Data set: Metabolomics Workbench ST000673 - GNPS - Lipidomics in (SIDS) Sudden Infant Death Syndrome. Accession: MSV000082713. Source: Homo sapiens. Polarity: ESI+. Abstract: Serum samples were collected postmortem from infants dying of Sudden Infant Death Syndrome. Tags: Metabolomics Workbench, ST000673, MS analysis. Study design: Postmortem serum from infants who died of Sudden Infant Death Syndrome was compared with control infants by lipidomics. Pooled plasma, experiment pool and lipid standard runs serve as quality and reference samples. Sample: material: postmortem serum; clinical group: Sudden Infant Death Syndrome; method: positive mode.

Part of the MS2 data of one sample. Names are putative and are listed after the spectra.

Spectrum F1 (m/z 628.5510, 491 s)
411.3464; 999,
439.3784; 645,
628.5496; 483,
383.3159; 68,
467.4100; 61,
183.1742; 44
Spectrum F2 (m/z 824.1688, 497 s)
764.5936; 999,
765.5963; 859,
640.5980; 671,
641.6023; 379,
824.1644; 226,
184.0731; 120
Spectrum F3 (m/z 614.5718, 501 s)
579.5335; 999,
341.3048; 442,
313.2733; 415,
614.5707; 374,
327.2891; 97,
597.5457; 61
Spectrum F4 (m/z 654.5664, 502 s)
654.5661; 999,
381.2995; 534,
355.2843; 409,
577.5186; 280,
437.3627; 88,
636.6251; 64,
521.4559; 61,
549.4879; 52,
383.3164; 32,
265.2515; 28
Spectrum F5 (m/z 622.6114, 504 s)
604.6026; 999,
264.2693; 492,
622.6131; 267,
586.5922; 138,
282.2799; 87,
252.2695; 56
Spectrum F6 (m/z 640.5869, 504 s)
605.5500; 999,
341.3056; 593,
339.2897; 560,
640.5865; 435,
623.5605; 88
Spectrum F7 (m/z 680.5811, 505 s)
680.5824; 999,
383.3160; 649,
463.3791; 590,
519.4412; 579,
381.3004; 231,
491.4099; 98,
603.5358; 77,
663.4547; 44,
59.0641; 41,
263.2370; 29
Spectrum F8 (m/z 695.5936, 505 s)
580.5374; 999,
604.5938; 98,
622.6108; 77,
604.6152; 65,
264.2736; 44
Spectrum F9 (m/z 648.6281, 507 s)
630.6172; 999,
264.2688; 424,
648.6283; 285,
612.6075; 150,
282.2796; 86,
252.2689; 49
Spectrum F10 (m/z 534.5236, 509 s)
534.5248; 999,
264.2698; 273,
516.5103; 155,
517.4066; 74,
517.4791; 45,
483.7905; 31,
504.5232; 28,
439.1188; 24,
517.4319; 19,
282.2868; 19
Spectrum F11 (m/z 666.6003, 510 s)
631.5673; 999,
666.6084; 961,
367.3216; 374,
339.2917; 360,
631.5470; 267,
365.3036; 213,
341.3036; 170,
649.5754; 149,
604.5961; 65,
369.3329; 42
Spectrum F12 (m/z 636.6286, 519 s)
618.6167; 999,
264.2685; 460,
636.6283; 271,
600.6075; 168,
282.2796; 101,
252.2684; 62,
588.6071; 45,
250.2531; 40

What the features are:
F1 (628.5510): Level 3: TG 34:0 | C37H70O6 | [M+NH4]+. Sum composition; the individual chains are not resolved.
Fragment ions: 183.1742 = C12H23O+; 383.3159 = C23H43O4+; 411.3464 = C25H47O4+; 439.3784 = C27H51O4+ (loss of C10H23NO2); 467.4100 = C29H55O4+ (loss of C8H19NO2)
F2 (824.1688): Unassigned.
F3 (614.5718): diacylglycerol; DG 16:0_18:0; C37H72O5; [M+NH4]+.
Fragment ions: 313.2733 = C19H37O3+; 327.2891 = C20H39O3+; 341.3048 = C21H41O3+; 579.5335 = C37H71O4+ (loss of H2O + NH3); 597.5457 = C37H73O5+ (loss of NH3); 614.5707 = C37H76NO5+ (precursor)
F4 (654.5664): Level 3: TG 36:1 | C39H72O6 | [M+NH4]+.
Fragment ions: 265.2515 = C18H33O+; 355.2843 = C21H39O4+; 381.2995 = C23H41O4+; 383.3164 = C23H43O4+; 437.3627 = C27H49O4+; 521.4559 = C33H61O4+ (loss of C6H15NO2); 549.4879 = C35H65O4+ (loss of C4H11NO2); 577.5186 = C37H69O4+ (loss of C2H7NO2); 654.5661 = C39H76NO6+ (precursor)
F5 (622.6114): Head-group and chain ions give ceramide: Cer 18:1;O2/22:0, C40H79NO3, [M+H]+. Double-bond positions are not determined.
Fragment ions: 252.2695 = C17H34N+; 264.2693 = C18H34N+; 282.2799 = C18H36NO+; 586.5922 = C40H76NO+ (loss of 2 H2O); 604.6026 = C40H78NO2+ (loss of H2O); 622.6131 = C40H80NO3+ (precursor)
F6 (640.5869): Level 3: DG 18:0_18:1 | C39H74O5 | [M+NH4]+.
Fragment ions: 339.2897 = C21H39O3+; 341.3056 = C21H41O3+; 605.5500 = C39H73O4+ (loss of H2O + NH3); 623.5605 = C39H75O5+ (loss of NH3); 640.5865 = C39H78NO5+ (precursor)
F7 (680.5811): Level 3: TG 38:2 | C41H74O6 | [M+NH4]+. Only the total of carbons and double bonds is known.
Fragment ions: 263.2370 = C18H31O+; 381.3004 = C23H41O4+; 383.3160 = C23H43O4+; 463.3791 = C29H51O4+; 491.4099 = C31H55O4+ (loss of C10H23NO2); 519.4412 = C33H59O4+ (loss of C8H19NO2); 603.5358 = C39H71O4+ (loss of C2H7NO2); 680.5824 = C41H78NO6+ (precursor)
F8 (695.5936): Ion formula C41H79N2O6+; adduct and structure open. This ion alone may not settle the call. Confidence 0.92.
Fragment ions: 580.5374 = C39H68N2O+•
F9 (648.6281): Level 3: Cer 18:1;O2/24:1 | C42H81NO3 | [M+H]+. Double-bond positions are not determined.
Fragment ions: 252.2689 = C17H34N+; 264.2688 = C18H34N+; 282.2796 = C18H36NO+; 612.6075 = C42H78NO+ (loss of 2 H2O); 630.6172 = C42H80NO2+ (loss of H2O); 648.6283 = C42H82NO3+ (precursor)
F10 (534.5236): Level 3: Cer 18:1;O2/17:0 | C35H69NO3 | [M+H-H2O]+.
Fragment ions: 264.2698 = C18H34N+; 534.5248 = C35H68NO2+ (precursor)
F11 (666.6003): Fragments are those of a diacylglycerol. Mass fits DG 38:2, C41H76O5, as [M+NH4]+. Only the total of carbons and double bonds is known.
Fragment ions: 339.2917 = C21H39O3+; 341.3036 = C21H41O3+; 365.3036 = C23H41O3+; 367.3216 = C23H43O3+; 631.5673 = C41H75O4+ (loss of H2O + NH3); 649.5754 = C41H77O5+ (loss of NH3); 666.6084 = C41H80NO5+ (precursor)
F12 (636.6286): Cer 18:1;O2/23:0, C41H81NO3, [M+H]+; ceramide by its class-specific fragments. Double-bond positions are not determined.
Fragment ions: 250.2531 = C17H32N+; 252.2684 = C17H34N+; 264.2685 = C18H34N+; 282.2796 = C18H36NO+; 588.6071 = C40H78NO+ (loss of CH4O2); 600.6075 = C41H78NO+ (loss of 2 H2O); 618.6167 = C41H80NO2+ (loss of H2O); 636.6283 = C41H82NO3+ (precursor)
